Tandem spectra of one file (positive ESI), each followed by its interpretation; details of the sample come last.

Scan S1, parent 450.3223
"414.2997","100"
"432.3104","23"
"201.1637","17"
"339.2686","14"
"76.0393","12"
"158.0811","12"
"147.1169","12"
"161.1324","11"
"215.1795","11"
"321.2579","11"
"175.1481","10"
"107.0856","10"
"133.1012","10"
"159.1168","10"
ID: C26H43NO5, seen as [M+H]+. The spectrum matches Glycoursodeoxycholic acid, C1(C(C)CCC(=O)NCC(=O)O)CCC2C3C(O)CC4CC(O)CCC4(C)C3CCC12C (MSI level 2). Could also be glycodeoxycholic acid (CC(CCC(=O)NCC(=O)O)C1CCC2C3CCC4CC(O)CCC4(C)C3CC(O)C12C). Belongs to Lipids and lipid-like molecules / Steroids and steroid derivatives. RT 556 s.
Annotated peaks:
- 432.3104 C26H42NO4+ (H2O lost)
- 414.2997 C26H40NO3+ (2 H2O lost)
- 339.2686 C24H35O+
- 321.2579 C24H33+
- 215.1795 C16H23+
- 201.1637 C15H21+
- 175.1481 C13H19+
- 161.1324 C12H17+
- 159.1168 C12H15+
- 158.0811 C7H12NO3+
- 147.1169 C11H15+
- 133.1012 C10H13+
- 107.0856 C8H11+
- 76.0393 C2H6NO2+

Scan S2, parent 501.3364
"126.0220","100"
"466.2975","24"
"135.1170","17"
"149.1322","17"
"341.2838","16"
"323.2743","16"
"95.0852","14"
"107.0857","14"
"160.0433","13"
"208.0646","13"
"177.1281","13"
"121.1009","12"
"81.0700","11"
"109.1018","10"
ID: Formula C26H45NO5S, ion [M+NH4]+. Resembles Taurolithocholic acid (CC(CCC(O)=NCCS(=O)(=O)O)C1CCC2C3CCC4CC(O)CCC4(C)C3CCC12C) but not peak for peak; possibly an isomer. Ambiguous: (((7b)-7-hydroxy-24-oxocholan-24-yl)amino)ethanesulfonic acid (CC(CCC(=O)NCCS(=O)(=O)O)C1CCC2C3C(O)CC4CCCCC4(C)C3CCC12C) fits too. (Lipids and lipid-like molecules / Steroids and steroid derivatives). RT 597 s.
Annotated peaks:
- 341.2838 C24H37O+
- 323.2743 C24H35+
- 208.0646 C7H14NO4S+
- 177.1281 C12H17O+
- 149.1322 C11H17+
- 135.1170 C10H15+
- 126.0220 C2H8NO3S+
- 121.1009 C9H13+
- 109.1018 C8H13+
- 107.0857 C8H11+
- 95.0852 C7H11+
- 81.0700 C6H9+

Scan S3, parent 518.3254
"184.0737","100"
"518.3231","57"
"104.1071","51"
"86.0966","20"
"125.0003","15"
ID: lysophosphatidylcholine; LPC 18:3; C26H48NO7P; [M+H]+. RT 648 s.
Annotated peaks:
- 518.3231 C26H49NO7P+ (precursor)
- 184.0737 C5H15NO4P+
- 125.0003 C2H6O4P+
- 104.1071 C5H14NO+
- 86.0966 C5H12N+

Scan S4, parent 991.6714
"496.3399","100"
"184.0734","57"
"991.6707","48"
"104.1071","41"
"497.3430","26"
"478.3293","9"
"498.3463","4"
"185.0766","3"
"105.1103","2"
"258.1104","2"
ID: The ion is C48H101N2O14P2+. Class: Glycerophospholipids. RT 703 s.
Annotated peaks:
- 991.6707 C48H101N2O14P2+ (precursor)
- 184.0734 C5H15NO4P+
- 104.1071 C5H14NO+

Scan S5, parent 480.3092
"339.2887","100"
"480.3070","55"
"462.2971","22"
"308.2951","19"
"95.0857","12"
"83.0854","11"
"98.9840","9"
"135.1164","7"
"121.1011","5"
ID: [M+H]+ of LPE 18:1, C23H46NO7P (rule-based lipid annotation). The chain is known only by its carbons and double bonds. RT 716 s.
Annotated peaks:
- 480.3070 C23H47NO7P+ (precursor)
- 462.2971 C23H45NO6P+ (H2O lost)
- 339.2887 C21H39O3+
- 308.2951 C20H38NO+
- 135.1164 C10H15+
- 121.1011 C9H13+
- 98.9840 H4O4P+
- 95.0857 C7H11+
- 83.0854 C6H11+

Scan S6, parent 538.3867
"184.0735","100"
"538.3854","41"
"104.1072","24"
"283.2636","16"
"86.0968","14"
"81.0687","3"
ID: Level 3: LPC 19:0 | C27H56NO7P | [M+H]+. Branching and the place of the chain on the backbone are not determined. RT 808 s.
Annotated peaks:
- 538.3854 C27H57NO7P+ (precursor)
- 283.2636 C18H35O2+
- 184.0735 C5H15NO4P+
- 104.1072 C5H14NO+
- 86.0968 C5H12N+

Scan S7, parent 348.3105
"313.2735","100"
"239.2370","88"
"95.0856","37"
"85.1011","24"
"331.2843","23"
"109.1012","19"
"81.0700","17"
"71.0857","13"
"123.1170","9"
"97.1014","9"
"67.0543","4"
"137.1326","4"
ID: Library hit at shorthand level: MG 16:0 | C19H38O4 | [M+NH4]+. The spectrum gives chain length, not branching or attachment site. Belongs to monoacylglycerol. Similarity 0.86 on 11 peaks. RT 876 s.
Annotated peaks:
- 331.2843 C19H39O4+ (NH3 lost)
- 313.2735 C19H37O3+ (H2O + NH3 lost)
- 239.2370 C16H31O+
- 137.1326 C10H17+
- 123.1170 C9H15+
- 109.1012 C8H13+
- 97.1014 C7H13+
- 95.0856 C7H11+
- 85.1011 C6H13+
- 81.0700 C6H9+
- 71.0857 C5H11+

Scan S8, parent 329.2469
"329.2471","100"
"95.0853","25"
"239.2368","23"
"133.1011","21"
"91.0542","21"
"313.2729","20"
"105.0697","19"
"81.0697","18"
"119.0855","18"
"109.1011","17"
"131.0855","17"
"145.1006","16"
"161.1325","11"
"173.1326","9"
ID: The ion is C22H33O2+. RT 885 s.
Annotated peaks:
- 329.2471 C22H33O2+ (precursor)
- 173.1326 C13H17+
- 161.1325 C12H17+
- 145.1006 C11H13+
- 133.1011 C10H13+
- 131.0855 C10H11+
- 119.0855 C9H11+
- 109.1011 C8H13+
- 105.0697 C8H9+
- 95.0853 C7H11+
- 91.0542 C7H7+
- 81.0697 C6H9+

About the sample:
Sample origin: Mus musculus
Acquired on: impact II
Preparation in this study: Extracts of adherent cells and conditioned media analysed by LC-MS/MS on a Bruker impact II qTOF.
Time: 3 h post exposure
Strain: RAW264.7
Treatment: unexposed control
Material: conditioned medium
Project: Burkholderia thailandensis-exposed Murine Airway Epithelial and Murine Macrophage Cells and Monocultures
